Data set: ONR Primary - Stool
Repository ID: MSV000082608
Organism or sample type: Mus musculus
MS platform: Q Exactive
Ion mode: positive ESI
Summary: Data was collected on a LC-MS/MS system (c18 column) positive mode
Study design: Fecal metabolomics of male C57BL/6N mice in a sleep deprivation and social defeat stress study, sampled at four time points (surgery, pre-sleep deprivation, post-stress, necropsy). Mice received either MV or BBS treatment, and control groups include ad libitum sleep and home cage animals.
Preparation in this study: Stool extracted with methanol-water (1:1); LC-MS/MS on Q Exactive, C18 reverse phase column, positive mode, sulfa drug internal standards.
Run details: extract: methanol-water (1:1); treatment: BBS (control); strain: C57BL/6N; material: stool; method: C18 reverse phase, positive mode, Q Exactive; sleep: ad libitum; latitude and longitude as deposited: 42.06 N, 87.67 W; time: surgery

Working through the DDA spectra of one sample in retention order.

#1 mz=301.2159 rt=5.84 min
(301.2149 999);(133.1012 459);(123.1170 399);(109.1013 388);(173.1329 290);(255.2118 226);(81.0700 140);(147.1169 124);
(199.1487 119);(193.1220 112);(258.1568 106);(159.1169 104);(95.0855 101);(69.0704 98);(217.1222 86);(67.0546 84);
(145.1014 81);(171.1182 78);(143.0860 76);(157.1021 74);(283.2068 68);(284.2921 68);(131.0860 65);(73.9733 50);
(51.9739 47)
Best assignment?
The ion is C20H29O2+.
Peak assignments: 301.2149: C20H29O2+ (precursor); 217.1222: C14H17O2+ (loss of C6H12); 199.1487: C15H19+; 193.1220: C12H17O2+; 173.1329: C13H17+; 159.1169: C12H15+; 157.1021: C12H13+; 147.1169: C11H15+; 145.1014: C11H13+; 143.0860: C11H11+; 133.1012: C10H13+; 131.0860: C10H11+; 123.1170: C9H15+; 109.1013: C8H13+; 95.0855: C7H11+; 81.0700: C6H9+; 69.0704: C5H9+; 67.0546: C5H7+

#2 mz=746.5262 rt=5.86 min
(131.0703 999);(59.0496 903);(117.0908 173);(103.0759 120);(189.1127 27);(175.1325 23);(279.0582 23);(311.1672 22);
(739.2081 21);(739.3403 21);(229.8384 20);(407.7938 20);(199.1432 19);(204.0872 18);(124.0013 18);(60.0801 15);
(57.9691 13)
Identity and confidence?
Likely formula C36H72O14 ([M+NH4]+, ion C36H76NO14+). Likely class: Organooxygen compounds.
Structure candidates for C36H72O14 [M+NH4]+, most likely first: CC(O)COC(C)COC(C)COC(C)COC(C)COC(C)COC(C)COC(C)COC(C)COC(C)COC(C)COCCC(=O)O, p=0.16; other, p=0.84
Peak assignments: 131.0703: C6H11O3+; 117.0908: C6H13O2+; 103.0759: C5H11O2+; 59.0496: C3H7O+

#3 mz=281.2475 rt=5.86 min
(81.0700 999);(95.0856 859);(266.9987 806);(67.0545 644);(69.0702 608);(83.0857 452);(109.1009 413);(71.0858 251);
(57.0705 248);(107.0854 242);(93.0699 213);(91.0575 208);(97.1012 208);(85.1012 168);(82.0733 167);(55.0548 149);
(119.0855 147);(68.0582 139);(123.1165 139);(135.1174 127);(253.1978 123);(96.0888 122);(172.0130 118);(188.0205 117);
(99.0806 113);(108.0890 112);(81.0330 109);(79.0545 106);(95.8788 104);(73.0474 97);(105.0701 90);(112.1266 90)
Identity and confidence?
The ion is C18H33O2+. Likely class: Fatty Acyls.
Peak assignments: 135.1174: C10H15+; 123.1165: C9H15+; 119.0855: C9H11+; 109.1009: C8H13+; 107.0854: C8H11+; 105.0701: C8H9+; 99.0806: C6H11O+; 97.1012: C7H13+; 95.0856: C7H11+; 93.0699: C7H9+; 85.1012: C6H13+; 83.0857: C6H11+; 81.0700: C6H9+; 81.0330: C5H5O+; 79.0545: C6H7+; 71.0858: C5H11+; 69.0702: C5H9+; 67.0545: C5H7+; 57.0705: C4H9+; 55.0548: C4H7+

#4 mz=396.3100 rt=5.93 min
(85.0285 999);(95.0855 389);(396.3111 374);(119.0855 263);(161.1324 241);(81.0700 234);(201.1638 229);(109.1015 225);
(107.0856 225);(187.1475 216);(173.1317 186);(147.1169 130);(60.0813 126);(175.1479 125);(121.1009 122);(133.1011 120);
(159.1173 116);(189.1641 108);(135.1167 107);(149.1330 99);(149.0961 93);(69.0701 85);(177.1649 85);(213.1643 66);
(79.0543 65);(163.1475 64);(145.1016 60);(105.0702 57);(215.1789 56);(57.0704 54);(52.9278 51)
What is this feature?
The ion is C23H42NO4+.
Peak assignments: 396.3111: C23H42NO4+ (precursor); 215.1789: C16H23+; 213.1643: C16H21+; 201.1638: C15H21+; 189.1641: C14H21+; 187.1475: C14H19+; 175.1479: C13H19+; 173.1317: C13H17+; 163.1475: C12H19+; 161.1324: C12H17+; 159.1173: C12H15+; 149.1330: C11H17+; 149.0961: C10H13O+; 147.1169: C11H15+; 145.1016: C11H13+; 135.1167: C10H15+; 133.1011: C10H13+; 121.1009: C9H13+; 119.0855: C9H11+; 109.1015: C8H13+; 107.0856: C8H11+; 105.0702: C8H9+; 95.0855: C7H11+; 85.0285: C4H5O2+; 81.0700: C6H9+; 79.0543: C6H7+; 69.0701: C5H9+; 60.0813: C3H10N+; 57.0704: C4H9+

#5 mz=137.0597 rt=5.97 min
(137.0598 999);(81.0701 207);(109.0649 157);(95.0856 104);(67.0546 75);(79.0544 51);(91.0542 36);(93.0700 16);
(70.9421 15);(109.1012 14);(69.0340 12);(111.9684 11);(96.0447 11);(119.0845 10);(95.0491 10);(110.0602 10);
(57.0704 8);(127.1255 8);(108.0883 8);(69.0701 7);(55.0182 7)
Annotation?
The ion is C8H9O2+.
Peak assignments: 137.0598: C8H9O2+ (precursor); 109.0649: C7H9O+ (loss of CO); 95.0491: C6H7O+ (loss of C2H2O); 93.0700: C7H9+ (loss of CO2); 91.0542: C7H7+ (loss of CH2O2); 81.0701: C6H9+ (loss of C2O2); 79.0544: C6H7+ (loss of C2H2O2); 69.0340: C4H5O+ (loss of C4H4O); 67.0546: C5H7+ (loss of C3H2O2)

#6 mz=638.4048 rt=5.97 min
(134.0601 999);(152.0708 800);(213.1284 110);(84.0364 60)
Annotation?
The ion is C38H56NO7+. Likely class: Prenol lipids.
Structure candidates for C38H55NO7 [M+H]+, most likely first: CNc1ccccc1C(=O)OC1CC2(C)C(O)CC3(C)C(C(=O)CC4C5(C)CCC(O)C(C)(CO)C5CCC43C)C2CC1(C)C=O, p=0.12; other, p=0.88
Peak assignments: 152.0708: C8H10NO2+; 134.0601: C8H8NO+

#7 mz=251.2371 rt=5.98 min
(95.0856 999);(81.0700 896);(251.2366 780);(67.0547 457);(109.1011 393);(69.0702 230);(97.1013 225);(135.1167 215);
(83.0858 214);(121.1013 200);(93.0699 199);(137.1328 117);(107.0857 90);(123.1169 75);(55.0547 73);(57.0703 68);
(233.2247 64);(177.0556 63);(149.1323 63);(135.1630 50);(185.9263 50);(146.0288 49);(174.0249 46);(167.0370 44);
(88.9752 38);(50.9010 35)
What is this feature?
The ion is C17H31O+.
Peak assignments: 251.2366: C17H31O+ (precursor); 149.1323: C11H17+; 137.1328: C10H17+; 135.1167: C10H15+; 123.1169: C9H15+; 121.1013: C9H13+; 109.1011: C8H13+; 107.0857: C8H11+; 97.1013: C7H13+; 95.0856: C7H11+; 93.0699: C7H9+; 83.0858: C6H11+; 81.0700: C6H9+; 69.0702: C5H9+; 67.0547: C5H7+; 57.0703: C4H9+; 55.0547: C4H7+

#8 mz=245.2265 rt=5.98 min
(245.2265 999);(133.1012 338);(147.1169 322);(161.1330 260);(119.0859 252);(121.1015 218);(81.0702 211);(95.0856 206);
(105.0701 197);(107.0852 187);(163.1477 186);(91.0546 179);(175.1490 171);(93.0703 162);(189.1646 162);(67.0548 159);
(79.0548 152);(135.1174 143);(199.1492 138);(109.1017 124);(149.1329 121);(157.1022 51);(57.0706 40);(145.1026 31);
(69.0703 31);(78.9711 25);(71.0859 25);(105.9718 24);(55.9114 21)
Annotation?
The ion is C18H29+.
Peak assignments: 245.2265: C18H29+ (precursor); 189.1646: C14H21+ (loss of C4H8); 175.1490: C13H19+ (loss of C5H10); 163.1477: C12H19+ (loss of C6H10); 161.1330: C12H17+ (loss of C6H12); 149.1329: C11H17+ (loss of C7H12); 147.1169: C11H15+ (loss of C7H14); 135.1174: C10H15+; 133.1012: C10H13+; 121.1015: C9H13+; 119.0859: C9H11+; 109.1017: C8H13+; 107.0852: C8H11+; 105.0701: C8H9+; 95.0856: C7H11+; 93.0703: C7H9+; 91.0546: C7H7+; 81.0702: C6H9+; 79.0548: C6H7+; 71.0859: C5H11+; 69.0703: C5H9+; 67.0548: C5H7+; 57.0706: C4H9+

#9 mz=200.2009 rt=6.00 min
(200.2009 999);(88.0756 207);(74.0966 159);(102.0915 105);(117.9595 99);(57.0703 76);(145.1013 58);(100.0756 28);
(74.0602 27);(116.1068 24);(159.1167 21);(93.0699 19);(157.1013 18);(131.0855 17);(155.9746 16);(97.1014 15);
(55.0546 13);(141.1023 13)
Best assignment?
Likely formula C12H25NO ([M+H]+, ion C12H26NO+). Likely class: Fatty Acyls.
Structure candidates for C12H25NO [M+H]+, most likely first: Dodecanamide, CCCCCCCCCCCC(N)=O, p=0.38; N,N-Dimethyldecanamide, CCCCCCCCCC(=O)N(C)C, p=0.06; other, p=0.56
Peak assignments: 200.2009: C12H26NO+ (precursor); 116.1068: C6H14NO+ (loss of C6H12); 102.0915: C5H12NO+ (loss of C7H14); 100.0756: C5H10NO+; 97.1014: C7H13+; 93.0699: C7H9+; 88.0756: C4H10NO+; 74.0966: C4H12N+; 74.0602: C3H8NO+; 57.0703: C4H9+; 55.0546: C4H7+

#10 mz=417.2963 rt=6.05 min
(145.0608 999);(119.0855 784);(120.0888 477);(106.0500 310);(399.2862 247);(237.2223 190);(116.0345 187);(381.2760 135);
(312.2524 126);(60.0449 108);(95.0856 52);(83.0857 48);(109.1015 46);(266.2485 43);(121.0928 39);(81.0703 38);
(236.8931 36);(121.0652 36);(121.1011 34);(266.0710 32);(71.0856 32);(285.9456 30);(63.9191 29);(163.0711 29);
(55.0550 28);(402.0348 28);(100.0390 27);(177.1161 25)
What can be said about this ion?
Likely formula C21H40N2O6 ([M+H]+, ion C21H41N2O6+).
Structure candidates for C21H40N2O6 [M+H]+, most likely first: CCCCCCCCCCCCCC(O)CC(=O)NCC(=O)NC(CO)C(=O)O (in silico), p=0.21; CC(C)CCCCCCCCCCC(O)CC(=O)NCC(=O)NC(CO)C(=O)O (in silico), p=0.03; other, p=0.76
Peak assignments: 399.2862: C21H39N2O5+ (loss of H2O); 381.2760: C21H37N2O4+ (loss of 2 H2O); 312.2524: C18H34NO3+; 266.2485: C17H32NO+; 237.2223: C16H29O+; 145.0608: C5H9N2O3+; 119.0855: C9H11+; 116.0345: C4H6NO3+; 109.1015: C8H13+; 106.0500: C3H8NO3+; 95.0856: C7H11+; 83.0857: C6H11+; 60.0449: C2H6NO+

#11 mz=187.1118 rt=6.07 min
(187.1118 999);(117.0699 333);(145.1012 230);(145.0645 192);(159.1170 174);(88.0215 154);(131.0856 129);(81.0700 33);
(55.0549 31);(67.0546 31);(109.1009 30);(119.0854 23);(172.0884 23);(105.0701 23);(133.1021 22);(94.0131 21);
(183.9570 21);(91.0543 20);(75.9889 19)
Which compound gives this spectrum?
The ion is C13H15O+.
Peak assignments: 187.1118: C13H15O+ (precursor); 159.1170: C12H15+ (loss of CO); 145.1012: C11H13+ (loss of C2H2O); 145.0645: C10H9O+ (loss of C3H6); 133.1021: C10H13+ (loss of C3H2O); 131.0856: C10H11+ (loss of C3H4O); 119.0854: C9H11+ (loss of C4H4O); 117.0699: C9H9+ (loss of C4H6O); 105.0701: C8H9+ (loss of C5H6O); 91.0543: C7H7+ (loss of C6H8O); 81.0700: C6H9+; 67.0546: C5H7+; 55.0549: C4H7+

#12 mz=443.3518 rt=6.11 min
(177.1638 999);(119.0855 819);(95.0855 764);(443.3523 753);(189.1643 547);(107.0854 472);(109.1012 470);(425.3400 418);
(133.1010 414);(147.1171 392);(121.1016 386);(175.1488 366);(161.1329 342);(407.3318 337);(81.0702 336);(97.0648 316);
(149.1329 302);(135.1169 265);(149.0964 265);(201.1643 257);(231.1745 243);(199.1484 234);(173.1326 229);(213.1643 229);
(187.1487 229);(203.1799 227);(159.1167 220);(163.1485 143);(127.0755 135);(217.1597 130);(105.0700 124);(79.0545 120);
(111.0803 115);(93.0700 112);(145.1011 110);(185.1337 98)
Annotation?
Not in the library, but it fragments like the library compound (C=C(C)C1CCC2(C(=O)O)CCC3(C)C(CCC4C5(C)CCC(=O)C(C)(C)C5C(O)CC43C)C12) offset by -27.9949 = -CO. That gives C29H46O3 ([M+H]+). The formula is firmer than the structure.
Peak assignments: 443.3523: C29H47O3+ (precursor); 425.3400: C29H45O2+ (loss of H2O); 407.3318: C29H43O+ (loss of 2 H2O); 231.1745: C16H23O+; 213.1643: C16H21+; 203.1799: C15H23+; 201.1643: C15H21+; 199.1484: C15H19+; 189.1643: C14H21+; 187.1487: C14H19+; 177.1638: C13H21+; 175.1488: C13H19+; 173.1326: C13H17+; 163.1485: C12H19+; 161.1329: C12H17+; 159.1167: C12H15+; 149.1329: C11H17+; 147.1171: C11H15+; 145.1011: C11H13+; 135.1169: C10H15+; 133.1010: C10H13+; 121.1016: C9H13+; 119.0855: C9H11+; 109.1012: C8H13+; 107.0854: C8H11+; 105.0700: C8H9+; 95.0855: C7H11+; 93.0700: C7H9+; 81.0702: C6H9+

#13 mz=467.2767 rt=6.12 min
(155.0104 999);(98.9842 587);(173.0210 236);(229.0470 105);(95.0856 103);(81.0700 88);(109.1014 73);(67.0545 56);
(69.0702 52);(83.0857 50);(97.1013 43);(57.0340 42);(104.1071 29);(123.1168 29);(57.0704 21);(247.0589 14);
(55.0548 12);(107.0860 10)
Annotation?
The ion is C22H44O8P+.
Peak assignments: 229.0470: C6H14O7P+; 173.0210: C3H10O6P+; 155.0104: C3H8O5P+; 109.1014: C8H13+; 98.9842: H4O4P+; 97.1013: C7H13+; 95.0856: C7H11+; 83.0857: C6H11+; 81.0700: C6H9+; 69.0702: C5H9+; 67.0545: C5H7+; 57.0340: C3H5O+

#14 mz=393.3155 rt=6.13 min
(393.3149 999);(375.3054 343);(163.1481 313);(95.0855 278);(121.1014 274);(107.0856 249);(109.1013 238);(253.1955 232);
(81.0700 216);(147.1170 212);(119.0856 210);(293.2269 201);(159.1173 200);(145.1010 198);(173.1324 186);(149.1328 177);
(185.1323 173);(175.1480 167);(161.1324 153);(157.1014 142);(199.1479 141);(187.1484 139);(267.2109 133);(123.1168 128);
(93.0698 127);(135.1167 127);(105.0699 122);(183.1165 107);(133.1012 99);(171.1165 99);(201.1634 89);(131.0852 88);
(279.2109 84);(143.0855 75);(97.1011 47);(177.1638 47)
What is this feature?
The ion is C28H41O+.
Peak assignments: 393.3149: C28H41O+ (precursor); 375.3054: C28H39+ (loss of H2O); 293.2269: C22H29+; 279.2109: C21H27+; 267.2109: C20H27+; 253.1955: C19H25+; 201.1634: C15H21+; 199.1479: C15H19+; 187.1484: C14H19+; 185.1323: C14H17+; 183.1165: C14H15+; 177.1638: C13H21+; 175.1480: C13H19+; 173.1324: C13H17+; 171.1165: C13H15+; 163.1481: C12H19+; 161.1324: C12H17+; 159.1173: C12H15+; 157.1014: C12H13+; 149.1328: C11H17+; 147.1170: C11H15+; 145.1010: C11H13+; 143.0855: C11H11+; 135.1167: C10H15+; 133.1012: C10H13+; 131.0852: C10H11+; 123.1168: C9H15+; 121.1014: C9H13+; 119.0856: C9H11+; 109.1013: C8H13+; 107.0856: C8H11+; 105.0699: C8H9+; 97.1011: C7H13+; 95.0855: C7H11+; 93.0698: C7H9+; 81.0700: C6H9+

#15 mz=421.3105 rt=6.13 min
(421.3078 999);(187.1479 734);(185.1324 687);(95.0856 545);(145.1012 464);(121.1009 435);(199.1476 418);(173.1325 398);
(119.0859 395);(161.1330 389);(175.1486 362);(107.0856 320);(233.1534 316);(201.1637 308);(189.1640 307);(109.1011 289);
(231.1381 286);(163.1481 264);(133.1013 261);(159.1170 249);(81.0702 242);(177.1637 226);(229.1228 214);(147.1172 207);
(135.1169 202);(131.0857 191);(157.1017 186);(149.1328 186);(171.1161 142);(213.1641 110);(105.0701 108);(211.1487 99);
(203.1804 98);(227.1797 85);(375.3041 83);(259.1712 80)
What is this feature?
The ion is C29H41O2+.
Peak assignments: 421.3078: C29H41O2+ (precursor); 375.3041: C28H39+ (loss of CH2O2); 233.1534: C15H21O2+; 231.1381: C15H19O2+; 229.1228: C15H17O2+; 227.1797: C17H23+; 213.1641: C16H21+; 211.1487: C16H19+; 203.1804: C15H23+; 201.1637: C15H21+; 199.1476: C15H19+; 189.1640: C14H21+; 187.1479: C14H19+; 185.1324: C14H17+; 177.1637: C13H21+; 175.1486: C13H19+; 173.1325: C13H17+; 171.1161: C13H15+; 163.1481: C12H19+; 161.1330: C12H17+; 159.1170: C12H15+; 157.1017: C12H13+; 149.1328: C11H17+; 147.1172: C11H15+; 145.1012: C11H13+; 135.1169: C10H15+; 133.1013: C10H13+; 131.0857: C10H11+; 121.1009: C9H13+; 119.0859: C9H11+; 109.1011: C8H13+; 107.0856: C8H11+; 105.0701: C8H9+; 95.0856: C7H11+; 81.0702: C6H9+

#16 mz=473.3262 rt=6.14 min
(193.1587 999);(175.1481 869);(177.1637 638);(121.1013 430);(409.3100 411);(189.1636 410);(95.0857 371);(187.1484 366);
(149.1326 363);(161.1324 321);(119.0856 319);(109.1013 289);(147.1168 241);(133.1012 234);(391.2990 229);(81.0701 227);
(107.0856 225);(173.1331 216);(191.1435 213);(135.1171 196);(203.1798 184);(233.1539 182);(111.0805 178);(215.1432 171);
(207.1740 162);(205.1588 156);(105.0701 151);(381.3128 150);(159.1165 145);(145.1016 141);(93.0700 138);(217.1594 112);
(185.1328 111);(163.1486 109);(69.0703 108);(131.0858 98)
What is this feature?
Level 3: related to the [M+H]+ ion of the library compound, C=C(C)C1CCC2(C(=O)O)CCC3(C)C(CCC4C5(C)CCC(=O)C(C)(C)C5C(O)CC43C)C12, with +O -CH2 (+1.9793 Da). Likely C29H44O5, observed as [M+H]+. The link is tentative.
Peak assignments: 409.3100: C28H41O2+ (loss of CH2O2 + H2O); 391.2990: C28H39O+ (loss of CH6O4); 233.1539: C15H21O2+; 217.1594: C15H21O+; 215.1432: C15H19O+; 205.1588: C14H21O+; 203.1798: C15H23+; 193.1587: C13H21O+; 191.1435: C13H19O+; 189.1636: C14H21+; 187.1484: C14H19+; 185.1328: C14H17+; 177.1637: C13H21+; 175.1481: C13H19+; 173.1331: C13H17+; 163.1486: C12H19+; 161.1324: C12H17+; 159.1165: C12H15+; 149.1326: C11H17+; 147.1168: C11H15+; 145.1016: C11H13+; 135.1171: C10H15+; 133.1012: C10H13+; 131.0858: C10H11+; 121.1013: C9H13+; 119.0856: C9H11+; 111.0805: C7H11O+; 109.1013: C8H13+; 107.0856: C8H11+; 105.0701: C8H9+; 95.0857: C7H11+; 93.0700: C7H9+; 81.0701: C6H9+

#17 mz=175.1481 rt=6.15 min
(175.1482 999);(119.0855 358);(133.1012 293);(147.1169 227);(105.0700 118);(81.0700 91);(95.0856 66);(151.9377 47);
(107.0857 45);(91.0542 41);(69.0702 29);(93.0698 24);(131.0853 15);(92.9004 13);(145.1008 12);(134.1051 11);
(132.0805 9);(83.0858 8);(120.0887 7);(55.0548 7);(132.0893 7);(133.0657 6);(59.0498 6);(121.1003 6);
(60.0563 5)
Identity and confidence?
The ion is C13H19+.
Structure candidates for C13H20O [M+H-H2O]+, most likely first: 2,5,5-trimethyl-1,3,6,7-tetrahydronaphthalen-2-ol, CC1(O)CC=C2C(=CCCC2(C)C)C1, p=0.12; CC1=CC2=CC(O)CC(C)(C)C2CC1 (in silico), p=0.03; other, p=0.85
Peak assignments: 175.1482: C13H19+ (precursor); 147.1169: C11H15+ (loss of C2H4); 133.1012: C10H13+ (loss of C3H6); 131.0853: C10H11+ (loss of C3H8); 119.0855: C9H11+ (loss of C4H8); 107.0857: C8H11+ (loss of C5H8); 105.0700: C8H9+ (loss of C5H10); 95.0856: C7H11+ (loss of C6H8); 93.0698: C7H9+ (loss of C6H10); 91.0542: C7H7+ (loss of C6H12); 81.0700: C6H9+ (loss of C7H10); 69.0702: C5H9+

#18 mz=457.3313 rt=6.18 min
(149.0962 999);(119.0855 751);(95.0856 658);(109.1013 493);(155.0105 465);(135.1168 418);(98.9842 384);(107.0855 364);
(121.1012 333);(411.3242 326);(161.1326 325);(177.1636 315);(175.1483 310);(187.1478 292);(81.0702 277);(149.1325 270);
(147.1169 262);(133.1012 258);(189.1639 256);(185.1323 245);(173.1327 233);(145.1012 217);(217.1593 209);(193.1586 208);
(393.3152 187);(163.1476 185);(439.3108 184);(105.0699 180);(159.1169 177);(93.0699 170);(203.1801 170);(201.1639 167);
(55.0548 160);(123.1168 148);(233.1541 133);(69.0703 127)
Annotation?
Level 3: related to the [M+H]+ ion of Betulonic acid, C=C(C)C1CCC2(C(=O)O)CCC3(C)C(CCC4C5(C)CCC(=O)C(C)(C)C5CCC43C)C12, with +O -CH2 (+1.9793 Da). Ion C29H45O4+, neutral C29H44O4. The formula is firmer than the structure.
Peak assignments: 411.3242: C28H43O2+ (loss of CH2O2); 393.3152: C28H41O+ (loss of CH2O2 + H2O); 233.1541: C15H21O2+; 217.1593: C15H21O+; 203.1801: C15H23+; 201.1639: C15H21+; 193.1586: C13H21O+; 189.1639: C14H21+; 187.1478: C14H19+; 185.1323: C14H17+; 177.1636: C13H21+; 175.1483: C13H19+; 173.1327: C13H17+; 163.1476: C12H19+; 161.1326: C12H17+; 159.1169: C12H15+; 149.1325: C11H17+; 149.0962: C10H13O+; 147.1169: C11H15+; 145.1012: C11H13+; 135.1168: C10H15+; 133.1012: C10H13+; 123.1168: C9H15+; 121.1012: C9H13+; 119.0855: C9H11+; 109.1013: C8H13+; 107.0855: C8H11+; 105.0699: C8H9+; 95.0856: C7H11+; 93.0699: C7H9+; 81.0702: C6H9+
